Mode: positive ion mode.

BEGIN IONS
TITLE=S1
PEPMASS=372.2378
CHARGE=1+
60.0812 18 C3H10N+
67.0546 13 C5H7+
79.0544 7 C6H7+
81.0700 34 C6H9+
85.0285 29 C4H5O2+
105.0699 10 C8H9+
107.0855 9 C8H11+
109.1012 7 C8H13+
123.1168 16 C9H15+
133.1011 32 C10H13+
144.1019 6 C7H14NO2+
151.1117 10 C10H15O+
213.0757 9 C10H13O5+
372.2381 100 precursor
END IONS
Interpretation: acylcarnitine; CAR 12:2;O2; C19H33NO6; [M+H]+. Elutes at 3.1 min.

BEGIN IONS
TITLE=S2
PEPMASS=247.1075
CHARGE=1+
61.0401 13
130.0651 34 C9H8N+ indolylmethyl (quinolinium)
132.0809 10 C9H10N+ (*Cc1c[nH]c2ccccc12)
144.0808 4 C10H10N+
146.0600 24 C9H8NO+
159.0917 95 C10H11N2+ tryptophan immonium
160.0954 5
170.0600 12 C11H8NO+
187.0858 13 C11H11N2O+
188.0706 100 C11H10NO2+ (*C(Cc1c[nH]c2ccccc12)C(=O)O)
189.0737 6
201.1022 62 C12H13N2O+
205.0971 15 C11H13N2O2+
229.0977 6 C13H13N2O2+
END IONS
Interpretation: [M+H]+ of N-Acetyltryptophan (C13H14N2O3); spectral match. CC(=O)NC(Cc1c[nH]c2ccccc12)C(=O)O. Belongs to Organic acids and derivatives > Carboxylic acids and derivatives. Elutes at 2.9 min.

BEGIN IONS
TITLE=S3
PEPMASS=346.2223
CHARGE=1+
60.0812 20 C3H10N+
81.0700 7 C6H9+
85.0285 78 C4H5O2+
121.1011 12 C9H13+
139.1117 56 C9H15O+
144.1019 6 C7H14NO2+
157.1223 12 C9H17O2+
159.1168 13 C12H15+
167.1067 5 C10H15O2+
185.1172 12 C10H17O3+
203.1276 45 C10H19O4+
241.1434 10 C13H21O4+
287.1483 17 C14H23O6+
346.2225 100 precursor
END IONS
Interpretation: CAR 10:1;O2, C17H31NO6, [M+H]+; acylcarnitine by its class-specific fragments. The places of the oxygens and of any double bond are not determined. Elutes at 3.1 min.

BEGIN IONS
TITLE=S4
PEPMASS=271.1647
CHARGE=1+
55.0547 12 C4H7+
83.0605 11 C4H7N2+
83.0856 4 C6H11+
84.0444 41 C4H6NO+
97.1012 19 C7H13+
101.0709 18 C4H9N2O+
125.0961 30 C8H13O+
129.0658 27 C5H9N2O2+
130.0498 100 C5H8NO3+
131.0534 2
142.1227 12 C8H16NO+
147.0764 34 C5H11N2O3+
254.1382 3
271.1653 5 precursor
END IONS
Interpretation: Composition C13H23N2O4+; not identified further. Elutes at 3.1 min.

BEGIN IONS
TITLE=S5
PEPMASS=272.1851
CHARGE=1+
60.0812 9 C3H10N+
83.0856 10 C6H11+
85.0285 100 C4H5O2+
111.0804 6 C7H11O+
144.1020 2
213.1121 21 C11H17O4+
272.1853 52 precursor
END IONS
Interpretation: Fragments are those of a acylcarnitine. Mass fits CAR 7:1, C14H25NO4, as [M+H]+. Elutes at 2.7 min.

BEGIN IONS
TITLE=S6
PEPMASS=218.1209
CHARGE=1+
67.0545 4 C5H7+
79.0544 4 C6H7+
81.0700 95 C6H9+
82.0733 3
85.0284 4
95.0855 87 C7H11+
96.0889 3
99.0804 16 C6H11O+
105.0699 4
123.0804 100 C8H11O+
124.0837 4
141.0909 49 C8H13O2+
142.0943 2
201.0943 18 C10H17O2S+
END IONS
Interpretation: Ion formula probably C10H20NO2S+. Elutes at 2.8 min.

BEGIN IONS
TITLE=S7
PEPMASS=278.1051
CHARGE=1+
55.0183 22 C3H3O+
69.0702 22 C5H9+
76.0217 67 C2H6NS+
97.0648 82 C6H9O+
115.0753 16 C6H11O2+
118.0321 100 C4H8NOS+
130.0498 21 C5H8NO3+
146.0270 73 C5H8NO2S+
172.0790 76 C8H14NOS+
190.0896 18 C8H16NO2S+
196.0790 21 C10H14NOS+
214.0896 20 C10H16NO2S+
219.0686 19 C9H15O4S+
232.1001 33 C10H18NO3S+
END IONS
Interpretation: Ion C11H20NO5S+, likely [M+H]+ of C11H19NO5S; structure open. Likely class: Carboxylic acids and derivatives. Elutes at 2.9 min.
Chance of each structure for C11H19NO5S [M+H]+: 6-(2-acetamido-2-carboxyethyl)sulfanylhexanoic acid, CC(=O)NC(CSCCCCCC(=O)O)C(=O)O: 0.12; CCCC(CC(=O)O)SCC(NC(C)=O)C(=O)O (in silico): 0.12; something else: 0.76

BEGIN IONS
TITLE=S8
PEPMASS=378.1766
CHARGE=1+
79.0545 11 C6H7+
81.0699 12 C6H9+
85.0285 9 C4H5O2+
93.0699 14 C7H9+
101.0234 12 C4H5O3+
107.0855 49 C8H11+
121.1011 38 C9H13+
123.1168 9 C9H15+
125.0960 8 C8H13O+
139.1117 12 C9H15O+
149.0961 38 C10H13O+
167.1067 100 C10H15O2+
185.1172 41 C10H17O3+
201.1121 11 C10H17O4+
END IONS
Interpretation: Ion C16H28NO9+, likely [M+NH4]+ of C16H24O9; structure open. Elutes at 2.8 min.

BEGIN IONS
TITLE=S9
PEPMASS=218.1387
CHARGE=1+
55.0547 21 C4H7+
67.0546 7 C5H7+
69.0702 5 C5H9+
76.0395 100 C2H6NO2+
79.0543 4 C6H7+
81.0700 14 C6H9+
83.0856 9 C6H11+
95.0855 9 C7H11+
97.1012 47 C7H13+
107.0855 6 C8H11+
123.0804 11
125.0960 38 C8H13O+
141.0910 6
200.1281 17 C10H18NO3+
END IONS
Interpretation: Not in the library, but it fragments like 3-hydroxynonanoyl glycine (CCCCCCC(O)CC(=O)NCC(=O)O) offset by -14.0157 = -CH2. That gives C10H19NO4 ([M+H]+). Probably one CH2 fewer (demethylated form or lower homolog); the site is not known. The link is tentative. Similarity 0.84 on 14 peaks. Elutes at 2.9 min.

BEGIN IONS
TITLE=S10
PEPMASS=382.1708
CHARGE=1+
55.0546 3
85.0284 3
97.1012 36 C7H13+
114.0662 7
125.0960 24 C8H13O+
143.1066 58 C8H15O2+
144.1100 2
159.1169 4 C12H15+
171.1015 42 C9H15O3+
189.1121 100 C9H17O4+
190.1155 5
207.0993 10
END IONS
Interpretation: Ion C15H28NO10+, likely [M+NH4]+ of C15H24O10; structure open. Elutes at 2.7 min.

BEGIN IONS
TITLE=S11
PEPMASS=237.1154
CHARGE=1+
67.0546 22 C5H7+
85.0649 13 C5H9O+
93.0699 14 C7H9+
95.0855 53 C7H11+
109.1012 100 C8H13+
119.0856 11 C9H11+
133.0647 16 C9H9O+
135.0805 8 C9H11O+
137.0597 8 C8H9O2+
137.0961 28 C9H13O+
155.1067 44 C9H15O2+
177.0908 7
179.0703 18
191.1066 7
END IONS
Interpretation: Ion C10H21O4S+, likely [M+H]+ of C10H20O4S; structure open. Elutes at 3.0 min.
Chance of each structure for C10H20O4S [M+H]+: C[S+]([O-])CCCCCCC(O)CC(=O)O (in silico): 0.07; C[S+]([O-])CCCCCC(O)CCC(=O)O (in silico): 0.04; something else: 0.89

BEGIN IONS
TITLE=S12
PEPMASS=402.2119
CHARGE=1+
85.0284 16 C4H5O2+
97.0284 4 C5H5O2+
117.0698 4
127.0389 6 C6H7O3+
145.0495 8 C6H9O4+
147.0803 10 C10H11O+
159.1168 74 C12H15+
160.1201 7
163.0752 34 C10H11O2+
177.0908 4
187.1117 5 C13H15O+
205.1223 100 C13H17O2+
206.1256 7
240.1594 8 C13H22NO3+
END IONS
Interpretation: Ion C19H32NO8+, likely [M+NH4]+ of C19H28O8; structure open. Elutes at 3.1 min.

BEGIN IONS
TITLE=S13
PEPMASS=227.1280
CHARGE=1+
81.0700 17 C6H9+
91.0542 21 C7H7+
107.0491 26 C7H7O+
121.1011 34 C9H13+
131.0855 26 C10H11+
135.1167 16 C10H15+
145.1012 51 C11H13+
149.0961 24 C10H13O+
163.0028 20
163.1117 54 C11H15O+
173.0962 41 C12H13O+
182.1176 52
191.1066 100 C12H15O2+
209.1168 25 C12H17O3+
END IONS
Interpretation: Composition C12H19O4+; not identified further. Possibly formed in the source. Elutes at 3.0 min.

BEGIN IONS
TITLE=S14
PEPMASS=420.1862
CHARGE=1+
79.0544 39 C6H7+
81.0701 43 C6H9+
105.0699 72 C8H9+
107.0855 42 C8H11+
121.1012 57 C9H13+
133.0648 100 C9H9O+
133.1011 83 C10H13+
145.1013 38 C11H13+
149.0961 46 C10H13O+
151.0756 33 C9H11O2+
167.1066 53 C10H15O2+
173.1325 41 C13H17+
191.1429 67 C13H19O+
209.1534 34 C13H21O2+
END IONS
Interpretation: Ion formula probably C18H30NO10+. Elutes at 2.7 min.

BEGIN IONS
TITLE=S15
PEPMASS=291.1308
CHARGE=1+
61.0111 3
103.0577 6
122.0270 4
123.0527 3 C4H8N2NaO+
123.1167 3 C9H15+
130.0501 3 C5H8NO3+
145.0682 3
151.0478 11 C5H8N2NaO2+
152.0319 13 C5H7NNaO3+
169.0584 15 C5H10N2NaO3+
202.1072 3 C9H16NO4+
245.0921 3
274.1047 14 C13H17NNaO4+
291.1311 100 precursor
END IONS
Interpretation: Ion C13H20N2NaO4+, likely [M+Na]+ of C13H20N2O4; structure open. Likely class: Carboxylic acids and derivatives. Elutes at 2.8 min.

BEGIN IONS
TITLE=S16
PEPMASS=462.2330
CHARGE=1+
60.0812 10 C3H10N+
84.0445 5 C4H6NO+
85.0285 100 C4H5O2+
97.1012 6 C7H13+
125.0960 3
147.0803 7 C10H11O+
191.1065 5 C12H15O2+
193.0859 6 C11H13O3+
205.1223 9 C13H17O2+
227.1279 18 C12H19O4+
251.1276 9 C14H19O4+
286.2008 86 C15H28NO4+
287.2039 7
462.2331 17 precursor
END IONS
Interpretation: Composition C21H36NO10+; not identified further. Likely class: Fatty Acyls. Elutes at 3.0 min.

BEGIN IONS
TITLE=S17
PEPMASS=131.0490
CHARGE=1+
56.9652 7
61.0400 17
77.0129 17
84.0444 8
86.0181 6
86.0965 7
89.0183 11
98.0236 34
98.9865 5
103.0542 100 C8H7+
104.0575 4
107.0289 4
116.9971 8
131.0491 41 precursor
END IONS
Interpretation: Composition C9H7O+; not identified further. Elutes at 3.0 min.
Chance of each structure: Indenone, O=C1C=Cc2ccccc21 as [M+H]+: 0.05; Cinnamic acid, O=C(O)C=Cc1ccccc1 as [M+H-H2O]+: 0.05; something else: 0.90

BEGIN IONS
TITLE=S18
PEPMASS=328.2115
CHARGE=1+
60.0812 21 C3H10N+
79.0544 14 C6H7+
85.0285 89 C4H5O2+
93.0698 9 C7H9+
105.0700 6 C8H9+
107.0855 99 C8H11+
121.1011 20 C9H13+
131.0855 5 C10H11+
144.1019 7 C7H14NO2+
149.0961 24 C10H13O+
157.0497 9 C7H9O4+
167.1067 14 C10H15O2+
310.2006 4 C17H28NO4+
328.2114 100 precursor
END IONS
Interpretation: Lipid: CAR 10:2;O (C17H29NO5, [M+H]+). Elutes at 2.8 min.

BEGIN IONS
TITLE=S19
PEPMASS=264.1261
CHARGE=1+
55.0547 29 C4H7+
59.0496 17 C3H7O+
76.0217 13 C2H6NS+
83.0856 78 C6H11+
84.0445 20 C4H6NO+
88.0393 20 C3H6NO2+
118.0321 13 C4H8NOS+
122.0270 100 C3H8NO2S+
130.0499 81 C5H8NO3+
131.0702 8 C6H11O3+
146.0270 9 C5H8NO2S+
159.0839 57 C8H15OS+
164.0376 32 C5H10NO3S+
205.0893 17 C9H17O3S+
END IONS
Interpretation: Ion C11H22NO4S+, likely [M+H]+ of C11H21NO4S; structure open. Likely class: Carboxylic acids and derivatives. Elutes at 2.8 min.

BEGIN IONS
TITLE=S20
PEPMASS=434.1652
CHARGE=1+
85.0285 8 C4H5O2+
159.1169 5 C12H15+
179.0702 4 C10H11O3+
181.0859 100 C10H13O3+
182.0893 4
211.0640 4
223.0966 43 C12H15O4+
224.1002 3
226.0835 4
239.0916 3
241.1070 52 C12H17O5+
242.1104 3
255.0534 4
300.1200 4
END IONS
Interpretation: Ion C18H28NO11+, likely [M+NH4]+ of C18H24O11; structure open. Elutes at 3.0 min.

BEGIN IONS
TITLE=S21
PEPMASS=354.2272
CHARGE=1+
60.0812 21 C3H10N+
84.0808 40 C5H10N+
85.0284 100 C4H5O2+
91.0541 11 C7H7+
105.0698 24 C8H9+
119.0856 14 C9H11+
127.1228 22
133.1011 42 C10H13+
147.0806 12 C10H11O+
150.0912 18 C9H12NO+
159.1171 14 C12H15+
175.0752 10 C11H11O2+
295.0840 9
354.2279 58 precursor
END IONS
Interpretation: acylcarnitine; CAR 12:3;O; C19H31NO5; [M+H]+. Elutes at 3.0 min.

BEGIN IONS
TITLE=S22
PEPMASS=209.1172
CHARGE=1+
67.0546 19 C5H7+
79.0544 26 C6H7+
91.0542 29 C7H7+
107.0490 27 C7H7O+
107.0855 19 C8H11+
121.1012 25 C9H13+
131.0855 31 C10H11+
135.1166 20 C10H15+
145.1012 77 C11H13+
149.0962 50 C10H13O+
163.1116 65 C11H15O+
173.0961 46 C12H13O+
191.1063 100 C12H15O2+
209.1173 28 precursor
END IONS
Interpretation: Composition C12H17O3+; not identified further. Elutes at 3.0 min.

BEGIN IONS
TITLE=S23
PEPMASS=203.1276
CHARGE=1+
67.0545 10 C5H7+
79.0544 31 C6H7+
81.0700 32 C6H9+
93.0699 13 C7H9+
95.0854 13 C7H11+
97.1011 23 C7H13+
107.0855 100 C8H11+
121.1011 43 C9H13+
125.0597 16 C7H9O2+
125.0960 86 C8H13O+
149.0961 16 C10H13O+
157.1012 14
167.1067 29 C10H15O2+
185.1171 15 C10H17O3+
END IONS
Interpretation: Ion C10H19O4+, likely [M+H]+ of C10H18O4; structure open. Elutes at 2.9 min.

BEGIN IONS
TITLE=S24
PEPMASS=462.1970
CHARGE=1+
60.0812 8
84.0445 38
85.0285 75 C4H5O2+
147.0804 75 C10H11O+
149.0963 9 C10H13O+
191.1065 13 C12H15O2+
193.0859 74 C11H13O3+
205.1224 98 C13H17O2+
223.1329 14 C13H19O3+
227.1279 13 C12H19O4+
233.1172 16 C14H17O3+
251.1276 100 C14H19O4+
260.0761 7 C10H14NO7+
286.2008 48 C15H28NO4+
END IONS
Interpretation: Composition C20H32NO11+; not identified further. Elutes at 2.9 min.

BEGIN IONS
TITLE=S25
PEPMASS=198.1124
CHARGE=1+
55.0547 3
67.0546 10 C5H7+
76.0395 51 C2H6NO2+
79.0543 4 C6H7+
81.0700 27 C6H9+
93.0700 7 C7H9+
95.0855 100 C7H11+
107.0855 4 C8H11+
121.1007 3
123.0803 18 C8H11O+
135.0805 4 C9H11O+
152.1070 32 C9H14NO+
180.1015 3
198.1125 12 precursor
END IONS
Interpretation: Composition C10H16NO3+; not identified further. Likely class: Carboxylic acids and derivatives. Elutes at 2.9 min.

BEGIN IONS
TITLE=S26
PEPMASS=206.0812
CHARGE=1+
81.0700 15
84.9598 19
95.0855 16
118.0651 100 C8H8N+ (*c1c[nH]c2ccccc12)
130.0651 63 C9H8N+ indolylmethyl (quinolinium)
132.0807 20 C9H10N+ (*Cc1c[nH]c2ccccc12)
135.0076 9
144.0807 16 C10H10N+
146.0600 71 C9H8NO+
160.0757 97 C10H10NO+
163.0026 24
170.0600 39 C11H8NO+
188.0706 93 C11H10NO2+
206.0810 45 precursor
END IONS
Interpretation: [M+H]+, C11H11NO3, O=C(O)C(O)Cc1c[nH]c2ccccc12, Indolelactic acid [level 2]. Belongs to Organoheterocyclic compounds / Indoles and derivatives. Elutes at 2.7 min.

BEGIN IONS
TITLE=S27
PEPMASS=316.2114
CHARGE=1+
60.0812 17 C3H10N+
85.0285 72 C4H5O2+
95.0855 10 C7H11+
113.0960 10 C7H13O+
127.1117 88 C8H15O+
128.1150 4
137.0961 4 C9H13O+
144.1019 6 C7H14NO2+
155.1066 85 C9H15O2+
156.1100 4
157.0495 14 C7H9O4+
188.0705 4
257.1380 13 C13H21O5+
316.2115 100 precursor
END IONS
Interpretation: acylcarnitine; CAR 9:1;O; C16H29NO5; [M+H]+. Elutes at 2.8 min.

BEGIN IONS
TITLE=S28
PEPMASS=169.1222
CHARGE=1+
56.9653 32
61.0401 68
67.0545 30 C5H7+
71.0494 35 C4H7O+
71.0858 36 C5H11+
81.0700 54 C6H9+
95.0855 52 C7H11+
99.0804 29 C6H11O+
100.0757 44
109.0649 25 C7H9O+
109.1012 43 C8H13+
123.0804 83 C8H11O+
141.1273 100 C9H17O+
151.0755 57
END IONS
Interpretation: Composition C10H17O2+; not identified further. Possibly formed in the source. Elutes at 2.9 min.

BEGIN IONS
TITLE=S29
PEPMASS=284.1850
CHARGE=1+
60.0812 9 C3H10N+
81.0700 2
85.0285 100 C4H5O2+
86.0318 3
95.0855 13 C7H11+
123.0804 8 C8H11O+
144.1019 2
157.1012 5 C12H13+
225.1122 10 C12H17O4+
284.1852 24 precursor
END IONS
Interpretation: Fragments are those of a acylcarnitine. Mass fits CAR 8:2, C15H25NO4, as [M+H]+. Elutes at 2.9 min.

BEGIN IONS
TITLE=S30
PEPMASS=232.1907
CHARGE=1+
61.0401 22
81.0702 15 C6H9+
93.0699 11 C7H9+
95.0855 24 C7H11+
105.0697 12 C8H9+
107.0856 13 C8H11+
133.1010 10 C10H13+
135.1165 21 C10H15+
153.0913 10
161.1329 15 C12H17+
187.1122 11
196.1696 99 C12H22NO+
214.1802 100 C12H24NO2+
232.1907 38 precursor
END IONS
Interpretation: Ion C12H26NO3+, likely [M+H]+ of C12H25NO3; structure open. Elutes at 2.8 min.

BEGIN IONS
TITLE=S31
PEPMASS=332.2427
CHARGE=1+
60.0812 12 C3H10N+
69.0702 6 C5H9+
81.0700 4 C6H9+
85.0285 100 C4H5O2+
86.0318 4
93.0699 3
95.0854 3
107.0855 3
135.1168 8 C10H15+
144.1018 4
153.1274 21 C10H17O+
157.0495 5 C7H9O4+
255.1588 18 C14H23O4+
332.2427 63 precursor
END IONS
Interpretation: Lipid: CAR 10:0;O (C17H33NO5, [M+H]+). Elutes at 3.1 min.

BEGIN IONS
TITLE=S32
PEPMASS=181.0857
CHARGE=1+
55.0183 17 C3H3O+
67.0546 29 C5H7+
79.0544 20 C6H7+
93.0699 41 C7H9+
105.0335 100 C7H5O+
106.0368 15
107.0855 16 C8H11+
109.1012 17 C8H13+
111.0804 30 C7H11O+
117.0698 17 C9H9+
135.0804 81 C9H11O+
139.0753 36 C8H11O2+
153.0910 64 C9H13O2+
181.0860 26 precursor
END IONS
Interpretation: Composition C10H13O3+; not identified further. Elutes at 3.0 min.

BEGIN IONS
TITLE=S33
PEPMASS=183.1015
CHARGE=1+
67.0546 23 C5H7+
91.0542 33 C7H7+
93.0699 28 C7H9+
95.0855 57 C7H11+
109.1012 32 C8H13+
113.9637 44
119.0855 81 C9H11+
123.0806 19 C8H11O+
131.9742 24
137.0961 71 C9H13O+
147.0805 23 C10H11O+
165.0909 31 C10H13O2+
181.0511 43
183.1018 100 precursor
END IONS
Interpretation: Composition C10H15O3+; not identified further. Elutes at 2.7 min.

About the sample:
Source: Homo sapiens
Instrument: Q Exactive
Study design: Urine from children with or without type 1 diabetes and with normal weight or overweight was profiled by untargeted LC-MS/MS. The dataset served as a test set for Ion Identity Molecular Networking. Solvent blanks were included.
Method: C18 RP-UHPLC, positive mode, Q Exactive
Material: urine
Study: IIN - Seed Urine Data
Keywords: Urine, Diabetes, Human
